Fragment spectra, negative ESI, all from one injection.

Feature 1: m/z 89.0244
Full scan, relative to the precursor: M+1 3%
41.0033 4 C2HO- (loss of CH4O2)
43.0189 18 C2H3O- (loss of CH2O2)
59.0138 4 C2H3O2- (loss of CH2O)
71.0138 1 C3H3O2- (loss of H2O)
87.0087 1
89.0244 100 C3H5O3- precursor
Ion formula C3H5O3-; adduct and structure open. tR 413 s. Energy setting: 77.

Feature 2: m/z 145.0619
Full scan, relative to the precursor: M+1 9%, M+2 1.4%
41.0033 3
41.9985 41
58.0298 8 C2H4NO- (loss of C3H5NO2)
61.9884 5
72.0090 4 C2H2NO2- (loss of C3H7NO)
74.0248 10 C2H4NO2- (loss of C3H5NO)
81.0345 4
83.0503 37
84.0456 19 C4H6NO- (loss of CH3NO2)
101.0243 4
101.0608 32
101.0720 12 C4H9N2O- (loss of CO2)
107.0253 5
109.0408 14 C5H5N2O- (loss of 2 H2O)
125.0356 12
127.0513 70 C5H7N2O2- (loss of H2O)
128.0354 29 C5H6NO3- (loss of NH3)
145.0619 100 C5H9N2O3- precursor
C5H10N2O3, [M-H]-: Glutamine or an isomer (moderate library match). NC(=O)CCC(N)C(=O)O Ambiguous: Ala-gly (CC(N)C(=O)NCC(=O)O) fits too. Belongs to Organic acids and derivatives / Carboxylic acids and derivatives. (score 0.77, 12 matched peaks). tR 416 s. Energy setting: 77.

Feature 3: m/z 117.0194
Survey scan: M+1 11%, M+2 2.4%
73.0295 100 C3H5O2- (loss of CO2)
99.0088 9 C4H3O3- (loss of H2O)
99.9258 5
117.0194 45 C4H5O4- precursor
Ion formula C4H5O4-; adduct and structure open. tR 417 s. Energy setting: 77.

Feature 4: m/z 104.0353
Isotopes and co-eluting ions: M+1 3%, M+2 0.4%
59.0139 6 C2H3O2- (loss of CH3NO)
59.0413 4
60.0172 16
72.0091 87 C2H2NO2- (loss of CH4O)
74.0248 56 C2H4NO2- (loss of CH2O)
104.0353 100 C3H6NO3- precursor
Ion formula C3H6NO3-; adduct and structure open. Class: Carboxylic acids and derivatives. tR 417 s. Energy setting: 77.

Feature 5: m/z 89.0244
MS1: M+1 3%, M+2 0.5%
41.0033 3 C2HO- (loss of CH4O2)
43.0189 20 C2H3O- (loss of CH2O2)
44.9981 1 CHO2- (loss of C2H4O)
59.0138 3 C2H3O2- (loss of CH2O)
71.0139 2 C3H3O2- (loss of H2O)
89.0244 100 C3H5O3- precursor
Ion formula C3H5O3-; adduct and structure open. tR 418 s. Energy setting: 77.

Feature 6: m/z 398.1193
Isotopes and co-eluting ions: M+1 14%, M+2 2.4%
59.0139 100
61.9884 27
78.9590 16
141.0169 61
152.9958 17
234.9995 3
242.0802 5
Unassigned. tR 421 s. Energy setting: 77.

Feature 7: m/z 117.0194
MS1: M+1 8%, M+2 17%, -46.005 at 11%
59.0138 8 C2H3O2- (loss of C2H2O2)
72.0091 12
73.0295 100 C3H5O2- (loss of CO2)
73.0570 9
74.0248 7
99.0089 10 C4H3O3- (loss of H2O)
99.9258 46
117.0194 47 C4H5O4- precursor
Ion formula C4H5O4-; adduct and structure open. tR 421 s. Energy setting: 77.

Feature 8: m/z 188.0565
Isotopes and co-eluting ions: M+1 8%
51.0783 14
59.0140 39 C2H3O2-
61.9883 100
65.0171 13
100.0768 20 C5H10NO- (loss of C2O4)
102.0561 62 C4H8NO2- (loss of C3H2O3)
104.0352 23 C3H6NO3- (loss of C4H4O2)
120.0450 13
128.0354 44 C5H6NO3- (loss of C2H4O2)
147.9071 14
Ion formula probably C7H10NO5-. tR 422 s. Energy setting: 77.

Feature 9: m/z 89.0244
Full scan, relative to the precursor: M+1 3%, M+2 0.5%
41.0033 4 C2HO- (loss of CH4O2)
43.0189 18 C2H3O- (loss of CH2O2)
59.0139 2 C2H3O2- (loss of CH2O)
71.0139 1 C3H3O2- (loss of H2O)
87.0088 1
89.0244 100 C3H5O3- precursor
Ion formula C3H5O3-; adduct and structure open. tR 422 s. Energy setting: 77.

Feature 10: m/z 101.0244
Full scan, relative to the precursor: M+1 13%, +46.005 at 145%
41.0033 10 C2HO- (loss of C2H4O2)
55.0190 4 C3H3O- (loss of CH2O2)
57.0346 100 C3H5O- (loss of CO2)
59.0139 5 C2H3O2- (loss of C2H2O)
71.0139 9 C3H3O2- (loss of CH2O)
73.0296 6 C3H5O2- (loss of CO)
101.0244 41 C4H5O3- precursor
Ion formula C4H5O3-; adduct and structure open. tR 422 s. Energy setting: 77.

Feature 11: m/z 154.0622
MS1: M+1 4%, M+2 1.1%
41.9985 4 CNO-
59.0139 12
67.0302 8 C3H3N2- (loss of C3H5NO2)
72.0091 7 C2H2NO2- (loss of C4H6N2)
76.9701 4
78.9592 6
80.0379 4 C4H4N2-•
81.0458 4 C4H5N2- from *Cc1cnc[nH]1
85.0045 4
93.0458 38 C5H5N2- (loss of CH3NO2)
108.0567 5 C5H6N3- (loss of CH2O2)
109.0408 3 C5H5N2O- (loss of CH3NO)
110.0724 12 C5H8N3- (loss of CO2)
127.0262 3
134.0452 2
136.0514 4 C6H6N3O- (loss of H2O)
137.0356 26 C6H5N2O2- (loss of NH3)
154.0623 100 C6H8N3O2- precursor
Putatively histidine (C6H9N3O2, [M-H]-): O=C(O)C(N)Cc1cnc[nH]1. (Organic acids and derivatives / Carboxylic acids and derivatives). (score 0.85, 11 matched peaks). tR 422 s. Energy setting: 77.

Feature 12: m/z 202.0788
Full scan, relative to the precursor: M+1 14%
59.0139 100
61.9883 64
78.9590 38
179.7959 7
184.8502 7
Unassigned. tR 423 s. Energy setting: 77.

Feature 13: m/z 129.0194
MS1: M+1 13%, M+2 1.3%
45.9935 3
57.0346 4
60.0092 3
85.0295 100 C4H5O2- (loss of CO2)
101.0244 37 C4H5O3- (loss of CO)
129.0195 72 C5H5O4- precursor
Ion formula C5H5O4-; adduct and structure open. tR 424 s. Energy setting: 77.

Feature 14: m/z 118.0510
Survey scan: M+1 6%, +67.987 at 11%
72.0092 100 C2H2NO2- (loss of C2H6O)
74.0248 78 C2H4NO2- (loss of C2H4O)
100.9261 5
118.0511 62 C4H8NO3- precursor
Ion formula C4H8NO3-; adduct and structure open. tR 425 s. Energy setting: 77.

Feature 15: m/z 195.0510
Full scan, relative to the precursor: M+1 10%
44.9982 5
57.0347 7 C3H5O-
59.0139 17 C2H3O2-
71.0139 11 C3H3O2-
72.9932 9 C2HO3-
75.0088 100 C2H3O3-
76.9700 4
78.9592 14
85.0295 5 C4H5O2-
87.0089 13 C3H3O3-
89.0244 8 C3H5O3-
99.0088 11 C4H3O3- (loss of C2H8O4)
99.9259 5
129.0195 37 C5H5O4- (loss of CH6O3)
159.0300 11 C6H7O5- (loss of 2 H2O)
176.8952 6
177.0405 6 C6H9O6- (loss of H2O)
195.0511 72 C6H11O7- precursor
Formula C6H12O7, ion [M-H]-. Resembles Gluconic acid (O=C(O)C(O)C(O)C(O)C(O)CO) but not peak for peak; possibly an isomer. Compound class: Organic oxygen compounds / Organooxygen compounds. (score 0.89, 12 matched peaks). tR 426 s. Energy setting: 77.

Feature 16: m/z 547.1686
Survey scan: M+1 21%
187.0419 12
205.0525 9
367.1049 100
No confident match or formula. tR 426 s. Energy setting: 77.

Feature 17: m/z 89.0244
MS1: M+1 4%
41.0033 4 C2HO- (loss of CH4O2)
43.0190 18 C2H3O- (loss of CH2O2)
59.0139 2 C2H3O2- (loss of CH2O)
71.0140 2 C3H3O2- (loss of H2O)
87.0088 1
89.0245 100 C3H5O3- precursor
Ion formula C3H5O3-; adduct and structure open. tR 426 s. Energy setting: 77.

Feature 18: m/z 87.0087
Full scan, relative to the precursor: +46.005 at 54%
41.0033 15 C2HO- (loss of CH2O2)
59.0138 3 C2H3O2- (loss of CO)
72.9932 3 C2HO3- (loss of CH2)
87.0088 100 C3H3O3- precursor
Ion formula C3H3O3-; adduct and structure open. May be an in-source fragment. tR 426 s. Energy setting: 77.

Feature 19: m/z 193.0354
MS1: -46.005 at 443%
44.9983 32 CHO2-
59.0139 100 C2H3O2-
71.0139 83 C3H3O2-
72.9932 72 C2HO3-
75.0089 34 C2H3O3-
85.0296 74 C4H5O2-
89.0246 31 C3H5O3-
91.9323 15
101.0248 18 C4H5O3- (loss of C2H4O4)
103.0040 24 C3H3O4- (loss of C3H6O3)
113.0248 62 C5H5O3- (loss of CH4O4)
136.9927 15
146.9130 18
193.0358 31 C6H9O7- precursor
Ion formula C6H9O7-; adduct and structure open. Class: Organooxygen compounds. tR 427 s. Energy setting: 77.

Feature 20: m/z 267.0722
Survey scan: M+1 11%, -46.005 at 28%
59.0139 7 C2H3O2-
72.9932 28 C2HO3-
87.0088 100 C3H3O3-
129.0195 20 C5H5O4-
135.9457 3
267.0735 3 C9H15O9- precursor
Ion formula C9H15O9-; adduct and structure open. tR 427 s. Energy setting: 77.

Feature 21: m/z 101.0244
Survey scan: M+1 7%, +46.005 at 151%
41.0033 8 C2HO- (loss of C2H4O2)
57.0346 100 C3H5O- (loss of CO2)
59.0140 3
71.0139 7 C3H3O2- (loss of CH2O)
73.0295 4 C3H5O2- (loss of CO)
101.0245 37 C4H5O3- precursor
Ion formula C4H5O3-; adduct and structure open. tR 428 s. Energy setting: 77.

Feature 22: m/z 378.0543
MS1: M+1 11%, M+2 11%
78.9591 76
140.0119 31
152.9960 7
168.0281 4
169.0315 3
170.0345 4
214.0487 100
Unknown. tR 428 s. Energy setting: 77.

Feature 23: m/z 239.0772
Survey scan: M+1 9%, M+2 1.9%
59.0139 100 C2H3O2-
87.0088 8 C3H3O3-
117.0198 3
161.0456 13 C6H9O5- (loss of C2H6O3)
179.0562 59 C6H11O6- (loss of C2H4O2)
Ion formula C8H15O8-; adduct and structure open. Class: Organooxygen compounds. tR 428 s. Energy setting: 77.

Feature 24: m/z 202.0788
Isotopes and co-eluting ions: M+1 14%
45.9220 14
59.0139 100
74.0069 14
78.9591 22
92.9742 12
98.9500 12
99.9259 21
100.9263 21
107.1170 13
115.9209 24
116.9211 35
No annotation. tR 428 s. Energy setting: 77.

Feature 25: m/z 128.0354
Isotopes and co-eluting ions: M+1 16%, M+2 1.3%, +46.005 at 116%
41.9986 1 CNO- (loss of C4H6O2)
82.0298 2 C4H4NO- (loss of CH2O2)
85.0295 1 C4H5O2- (loss of HNCO)
128.0354 100 C5H6NO3- precursor
Ion formula C5H6NO3-; adduct and structure open. tR 429 s. Energy setting: 77.

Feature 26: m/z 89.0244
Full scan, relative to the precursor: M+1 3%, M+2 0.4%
41.0033 3 C2HO- (loss of CH4O2)
43.0189 16 C2H3O- (loss of CH2O2)
59.0139 2 C2H3O2- (loss of CH2O)
71.0139 2 C3H3O2- (loss of H2O)
89.0245 100 C3H5O3- precursor
Ion formula C3H5O3-; adduct and structure open. tR 431 s. Energy setting: 77.

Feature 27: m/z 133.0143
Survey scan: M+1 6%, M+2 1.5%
43.0190 6 C2H3O- (loss of C2H2O4)
71.0139 49 C3H3O2- (loss of CH2O3)
72.9932 11 C2HO3- (loss of C2H4O2)
89.0245 7 C3H5O3- (loss of CO2)
115.0038 100 C4H3O4- (loss of H2O)
133.0144 59 C4H5O5- precursor
Malic acid, C4H6O5, [M-H]-, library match (level 2). SMILES O=C(O)CC(O)C(=O)O. Belongs to Organic acids and derivatives > Hydroxy acids and derivatives. tR 431 s. Energy setting: 77.

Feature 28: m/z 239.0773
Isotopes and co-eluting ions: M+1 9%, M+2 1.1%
59.0138 100 C2H3O2-
61.9884 6
87.0088 12 C3H3O3-
117.0195 3
138.9875 6 C2H3O7-
140.9846 8
161.0454 17 C6H9O5- (loss of C2H6O3)
179.0561 76 C6H11O6- (loss of C2H4O2)
Ion formula C8H15O8-; adduct and structure open. Class: Organooxygen compounds. tR 432 s. Energy setting: 77.

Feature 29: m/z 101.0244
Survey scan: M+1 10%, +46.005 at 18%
41.0033 9 C2HO- (loss of C2H4O2)
44.9983 3
55.0191 7 C3H3O- (loss of CH2O2)
56.9958 4
57.0346 100 C3H5O- (loss of CO2)
59.0139 12 C2H3O2- (loss of C2H2O)
71.0138 22 C3H3O2- (loss of CH2O)
73.0295 13 C3H5O2- (loss of CO)
101.0244 54 C4H5O3- precursor
Ion formula C4H5O3-; adduct and structure open. tR 432 s. Energy setting: 77.

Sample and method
Organism: Mus musculus
Mass spectrometer: Thermo orbitrap exploris 240
Genotype: MBC knockout
Material: differentiated brown adipocytes
Treatment: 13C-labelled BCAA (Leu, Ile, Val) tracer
Time: 2 h
Run details: Cell; chromatography: HILIC; ACQUITY UPLC BEH Amide (100 × 2.1mm, 1.7um)
Title: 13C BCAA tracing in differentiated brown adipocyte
